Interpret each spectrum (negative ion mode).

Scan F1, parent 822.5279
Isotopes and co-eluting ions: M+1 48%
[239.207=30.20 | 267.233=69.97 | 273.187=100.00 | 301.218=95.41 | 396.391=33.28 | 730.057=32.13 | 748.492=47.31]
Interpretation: Fragment formulas: 301.218 C20H29O2-, 273.187 C18H25O2-, 267.233 C17H31O2-. phosphatidylcholine; PC 17:1_18:5; C43H74NO8P; [M+CH3COO]-. Elutes at 434 s. Energy setting: 30.

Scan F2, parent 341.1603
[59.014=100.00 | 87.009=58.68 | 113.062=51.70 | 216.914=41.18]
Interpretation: Assigned ions: 87.009 C3H3O3-, 59.014 C2H3O2-. Ion formula C17H25O7-; adduct and structure open. Elutes at 434 s. Energy setting: 30.

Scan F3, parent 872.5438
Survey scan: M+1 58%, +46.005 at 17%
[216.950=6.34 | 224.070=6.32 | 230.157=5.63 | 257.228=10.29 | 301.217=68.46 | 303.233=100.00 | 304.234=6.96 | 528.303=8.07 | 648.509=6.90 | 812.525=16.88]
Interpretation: Fragments: 812.525 C47H75NO8P-, 303.233 C20H31O2-, 301.217 C20H29O2-, 257.228 C19H29-. Fragments are those of a phosphatidylcholine. Mass fits PC 20:4_20:5, C48H78NO8P, as [M+HCOO]-. Elutes at 434 s. Energy setting: 30.

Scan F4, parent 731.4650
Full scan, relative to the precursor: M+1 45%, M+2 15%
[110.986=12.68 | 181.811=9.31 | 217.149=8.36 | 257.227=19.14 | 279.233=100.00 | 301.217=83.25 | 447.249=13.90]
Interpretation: Fragment formulas: 301.217 C20H29O2-, 279.233 C18H31O2-, 257.227 C19H29-, 110.986 CH4O4P-. Ion C42H68O8P-, likely [M-H]- of C42H69O8P; structure open. Likely class: Glycerophospholipids. Elutes at 435 s. Energy setting: 30.
Chance of each structure for C42H69O8P [M-H]-: 46% CCC=CCC=CCC=CCC=CCC=CCCCC(=O)OC(COC(=O)CCCCCCCC=CCC=CCCCCC)COP(=O)(O)OC | 6% CCC=CCC=CCC=CCC=CCC=CCCCC(=O)OCC(COP(=O)(O)OC)OC(=O)CCCCCCCC=CCC=CCCCCC (in silico) | 48% other

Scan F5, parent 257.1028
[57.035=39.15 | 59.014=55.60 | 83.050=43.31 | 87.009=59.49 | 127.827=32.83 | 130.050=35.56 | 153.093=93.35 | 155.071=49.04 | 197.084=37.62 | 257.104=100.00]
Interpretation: Peaks explained: 153.093 C9H13O2-, 87.009 C3H3O3-, 59.014 C2H3O2-. Ion formula C12H17O6-; adduct and structure open. Elutes at 435 s. Energy setting: 30.

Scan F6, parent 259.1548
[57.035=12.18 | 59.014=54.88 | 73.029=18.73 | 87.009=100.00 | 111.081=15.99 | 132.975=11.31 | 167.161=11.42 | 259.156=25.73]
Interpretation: Assigned ions: 87.009 C3H3O3-, 59.014 C2H3O2-. Ion formula C13H23O5-; adduct and structure open. Elutes at 435 s. Energy setting: 30.

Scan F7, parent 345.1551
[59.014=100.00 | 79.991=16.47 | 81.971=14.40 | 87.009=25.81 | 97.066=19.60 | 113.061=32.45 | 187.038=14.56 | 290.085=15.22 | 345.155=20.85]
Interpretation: Fragments: 113.061 C6H9O2-, 97.066 C6H9O-, 87.009 C3H3O3-, 59.014 C2H3O2-. Ion formula C16H25O8-; adduct and structure open. Elutes at 435 s. Energy setting: 30.

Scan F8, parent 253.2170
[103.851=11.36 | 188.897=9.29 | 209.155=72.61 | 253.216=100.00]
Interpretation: Ion formula C16H29O2-; adduct and structure open. Possibly formed in the source. Elutes at 436 s. Energy setting: 30.

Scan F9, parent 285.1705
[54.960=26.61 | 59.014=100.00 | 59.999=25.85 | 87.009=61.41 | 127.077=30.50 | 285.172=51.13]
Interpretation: Peaks explained: 87.009 C3H3O3-, 59.014 C2H3O2-. Ion formula C15H25O5-; adduct and structure open. Elutes at 436 s. Energy setting: 30.

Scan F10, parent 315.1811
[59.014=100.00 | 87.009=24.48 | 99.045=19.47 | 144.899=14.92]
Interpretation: Fragments: 99.045 C5H7O2-, 87.009 C3H3O3-, 59.014 C2H3O2-. Ion formula C16H27O6-; adduct and structure open. Elutes at 436 s. Energy setting: 30.

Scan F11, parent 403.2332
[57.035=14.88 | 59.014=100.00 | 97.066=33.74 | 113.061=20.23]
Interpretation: Fragments: 113.061 C6H9O2-, 97.066 C6H9O-, 59.014 C2H3O2-. Ion formula C20H35O8-; adduct and structure open. Elutes at 436 s. Energy setting: 30.

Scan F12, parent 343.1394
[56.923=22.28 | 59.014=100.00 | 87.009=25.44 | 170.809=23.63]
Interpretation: Main product ions: 87.009 C3H3O3-, 59.014 C2H3O2-. Ion formula C16H23O8-; adduct and structure open. Elutes at 436 s. Energy setting: 30.

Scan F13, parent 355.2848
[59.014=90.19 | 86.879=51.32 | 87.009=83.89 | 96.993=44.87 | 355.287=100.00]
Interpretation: Fragments: 96.993 C4HO3-, 87.009 C3H3O3-, 59.014 C2H3O2-. Ion formula C21H39O4-; adduct and structure open. Elutes at 436 s. Energy setting: 30.

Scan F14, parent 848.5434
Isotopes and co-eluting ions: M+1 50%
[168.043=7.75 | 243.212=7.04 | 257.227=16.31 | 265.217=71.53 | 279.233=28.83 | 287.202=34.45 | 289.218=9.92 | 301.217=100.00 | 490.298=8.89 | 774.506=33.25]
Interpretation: Fragments: 301.217 C20H29O2-, 287.202 C19H27O2-, 265.217 C17H29O2-. [M+CH3COO]- of PC 37:7, C45H76NO8P (rule-based lipid annotation). Sum composition; the individual chains are not resolved. Elutes at 437 s. Energy setting: 30.

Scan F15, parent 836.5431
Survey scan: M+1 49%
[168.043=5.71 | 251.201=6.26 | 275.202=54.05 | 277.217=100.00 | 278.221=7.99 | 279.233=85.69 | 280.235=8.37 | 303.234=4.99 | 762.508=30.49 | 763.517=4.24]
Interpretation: Peaks explained: 762.508 C43H73NO8P-, 279.233 C18H31O2-, 277.217 C18H29O2-, 275.202 C18H27O2-, 251.201 C16H27O2-, 168.043 C4H11NO4P-. [M+CH3COO]- of PC 36:6, C44H76NO8P (rule-based lipid annotation). Elutes at 437 s. Energy setting: 30.

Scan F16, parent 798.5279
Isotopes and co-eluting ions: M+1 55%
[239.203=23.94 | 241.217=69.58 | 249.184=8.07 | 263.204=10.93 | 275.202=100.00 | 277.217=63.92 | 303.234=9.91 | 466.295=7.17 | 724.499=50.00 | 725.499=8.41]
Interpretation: Fragment formulas: 275.202 C18H27O2-, 241.217 C15H29O2-. Ion C43H77NO10P-, likely [M+CH3COO]- of C41H74NO8P; structure open. Likely class: Glycerophospholipids. Elutes at 437 s. Energy setting: 30.

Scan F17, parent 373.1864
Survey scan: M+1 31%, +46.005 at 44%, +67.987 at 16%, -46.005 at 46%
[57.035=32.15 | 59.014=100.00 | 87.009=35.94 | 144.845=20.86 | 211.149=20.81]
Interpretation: Fragment formulas: 87.009 C3H3O3-, 59.014 C2H3O2-. Tentative composition C18H29O8-. Elutes at 437 s. Energy setting: 30.

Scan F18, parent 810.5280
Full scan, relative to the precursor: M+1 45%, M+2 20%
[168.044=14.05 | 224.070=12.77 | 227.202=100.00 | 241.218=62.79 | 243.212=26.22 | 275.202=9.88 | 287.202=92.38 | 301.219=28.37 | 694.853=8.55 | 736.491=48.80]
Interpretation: Peaks explained: 287.202 C19H27O2-, 227.202 C14H27O2-. Fragments are those of a phosphatidylcholine. Mass fits PC 15:0_19:5, C42H74NO8P, as [M+CH3COO]-. Elutes at 437 s. Energy setting: 30.

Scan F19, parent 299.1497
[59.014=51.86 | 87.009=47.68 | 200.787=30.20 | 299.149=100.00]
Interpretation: Ion formula C15H23O6-; adduct and structure open. Elutes at 437 s. Energy setting: 30.

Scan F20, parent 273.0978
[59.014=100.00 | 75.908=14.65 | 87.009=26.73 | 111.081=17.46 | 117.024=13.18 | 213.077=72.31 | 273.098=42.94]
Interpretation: Peaks explained: 213.077 C10H13O5-, 59.014 C2H3O2-. Ion formula C12H17O7-; adduct and structure open. Elutes at 437 s. Energy setting: 30.

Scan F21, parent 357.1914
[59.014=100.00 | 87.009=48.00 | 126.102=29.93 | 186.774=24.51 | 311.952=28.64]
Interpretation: Ion formula C18H29O7-; adduct and structure open. Elutes at 437 s. Energy setting: 30.

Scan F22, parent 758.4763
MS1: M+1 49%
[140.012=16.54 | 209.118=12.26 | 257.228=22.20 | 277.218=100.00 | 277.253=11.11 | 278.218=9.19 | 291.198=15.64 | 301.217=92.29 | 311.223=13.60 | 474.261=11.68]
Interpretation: Fragment formulas: 301.217 C20H29O2-, 277.218 C18H29O2-, 257.228 C19H29-. Fragments are those of a phosphatidylethanolamine. Mass fits PE 18:3_20:5, C43H70NO8P, as [M-H]-. Double-bond positions are not determined. Elutes at 437 s. Energy setting: 30.

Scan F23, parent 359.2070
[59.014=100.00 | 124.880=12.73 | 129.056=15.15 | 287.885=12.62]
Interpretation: Ion formula C18H31O7-; adduct and structure open. Elutes at 437 s. Energy setting: 30.

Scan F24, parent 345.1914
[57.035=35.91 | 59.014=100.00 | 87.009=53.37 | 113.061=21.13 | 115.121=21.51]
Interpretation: Assigned ions: 87.009 C3H3O3-, 59.014 C2H3O2-. Ion formula C17H29O7-; adduct and structure open. Elutes at 437 s. Energy setting: 30.

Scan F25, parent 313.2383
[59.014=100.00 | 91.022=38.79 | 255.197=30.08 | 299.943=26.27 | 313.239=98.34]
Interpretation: Main product ions: 255.197 C15H27O3-, 59.014 C2H3O2-. Ion formula C18H33O4-; adduct and structure open. Elutes at 437 s. Energy setting: 30.

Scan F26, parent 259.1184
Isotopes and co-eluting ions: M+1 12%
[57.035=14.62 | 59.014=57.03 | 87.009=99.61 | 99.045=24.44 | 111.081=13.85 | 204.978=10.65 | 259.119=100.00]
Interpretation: Main product ions: 111.081 C7H11O-, 99.045 C5H7O2-, 87.009 C3H3O3-, 59.014 C2H3O2-, 57.035 C3H5O-. Ion formula C12H19O6-; adduct and structure open. Elutes at 438 s. Energy setting: 30.

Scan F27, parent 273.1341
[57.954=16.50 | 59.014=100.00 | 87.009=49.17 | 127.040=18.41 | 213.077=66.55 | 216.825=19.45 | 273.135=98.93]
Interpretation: Fragment formulas: 213.077 C10H13O5-, 127.040 C6H7O3-, 87.009 C3H3O3-, 59.014 C2H3O2-. Ion formula C13H21O6-; adduct and structure open. Elutes at 438 s. Energy setting: 30.

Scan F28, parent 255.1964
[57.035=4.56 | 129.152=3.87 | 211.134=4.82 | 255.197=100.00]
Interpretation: Peaks explained: 211.134 C12H19O3-, 57.035 C3H5O-. Ion formula C15H27O3-; adduct and structure open. Elutes at 438 s. Energy setting: 30.

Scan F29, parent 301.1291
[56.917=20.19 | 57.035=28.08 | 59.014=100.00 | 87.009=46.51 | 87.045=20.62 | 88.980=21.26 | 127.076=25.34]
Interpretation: Main product ions: 127.076 C7H11O2-, 87.009 C3H3O3-, 59.014 C2H3O2-, 57.035 C3H5O-. Ion formula C14H21O7-; adduct and structure open. Elutes at 439 s. Energy setting: 30.

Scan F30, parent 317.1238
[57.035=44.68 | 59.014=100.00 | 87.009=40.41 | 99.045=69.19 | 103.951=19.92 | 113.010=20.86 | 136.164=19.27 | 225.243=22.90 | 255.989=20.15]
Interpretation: Main product ions: 99.045 C5H7O2-, 87.009 C3H3O3-, 59.014 C2H3O2-, 57.035 C3H5O-. Ion formula C14H21O8-; adduct and structure open. Elutes at 439 s. Energy setting: 30.

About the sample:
Source: Caenorhabditis elegans
Instrument: Thermo Orbitrap ID-X Tribrid
Genotype: wild type
Time: day 1 adult
Method: negative mode lipidomics, C18
Medium: NGM plates with OP50, 51 mM NaCl
Material: whole worms (day 1 adults)
This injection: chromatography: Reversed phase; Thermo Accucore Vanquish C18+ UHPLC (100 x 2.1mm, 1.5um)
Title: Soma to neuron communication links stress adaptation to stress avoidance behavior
